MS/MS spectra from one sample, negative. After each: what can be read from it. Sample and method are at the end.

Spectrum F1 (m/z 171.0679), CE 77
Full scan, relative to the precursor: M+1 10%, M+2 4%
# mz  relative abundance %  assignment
65.0147  18  C3HN2-
136.8629  18
144.0568  31  C8H6N3-
171.0684  100  precursor
-> Ion C9H7N4-, likely [M-H]- of C9H8N4; structure open. tR 20 s.

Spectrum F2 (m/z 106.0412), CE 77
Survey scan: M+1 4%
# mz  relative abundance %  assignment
41.0146  14
64.0194  4  C4H2N-
65.0146  4  C3HN2-
106.0413  100  precursor
-> Ion formula C5H4N3-; adduct and structure open. tR 20 s.

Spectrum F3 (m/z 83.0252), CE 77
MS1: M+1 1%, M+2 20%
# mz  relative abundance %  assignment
40.0068  7
40.0193  9  C2H2N-
41.0146  46
41.9986  14  CNO-
68.0018  6  C2N2O-•
83.0253  100  precursor
-> Ion C3H3N2O-, likely [M-H]- of C3H4N2O; structure open. tR 20 s.
Possible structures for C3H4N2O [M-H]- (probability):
25% N-cyanoacetamide, CC(=O)NC#N
75% something else

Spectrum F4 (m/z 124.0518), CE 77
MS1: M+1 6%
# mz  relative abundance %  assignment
41.0146  100
82.0302  44  C4H4NO-
82.0414  60  C3H4N3-
124.0516  24  precursor
-> Ion formula C5H6N3O-; adduct and structure open. tR 21 s.

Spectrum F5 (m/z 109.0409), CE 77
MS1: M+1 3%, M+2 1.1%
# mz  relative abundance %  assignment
41.9986  17  CNO-
50.0038  18  C3N-
58.0301  13
65.0149  9  C3HN2-
67.0302  100  C3H3N2-
80.9298  7
82.0299  13  C4H4NO-
109.0409  83  precursor
-> Ion C5H5N2O-, likely [M-H]- of C5H6N2O; structure open. tR 21 s.
Possible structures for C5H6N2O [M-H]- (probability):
30% N-[(Z)-2-cyanoethenyl]acetamide, CC(=O)NC=CC#N
8% N-(1-cyanoethenyl)acetamide, C=C(C#N)NC(C)=O
62% something else

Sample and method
Organism or sample type: Escherichia coli
MS platform: Thermo Orbitrap Exploris 240
Preparation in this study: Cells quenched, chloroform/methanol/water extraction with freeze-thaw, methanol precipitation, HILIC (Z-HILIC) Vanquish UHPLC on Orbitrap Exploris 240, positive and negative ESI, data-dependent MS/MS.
This injection: strain: clinical isolate; dose: 4x MIC; time: 4 h; material: bacterial cell pellet
Dataset: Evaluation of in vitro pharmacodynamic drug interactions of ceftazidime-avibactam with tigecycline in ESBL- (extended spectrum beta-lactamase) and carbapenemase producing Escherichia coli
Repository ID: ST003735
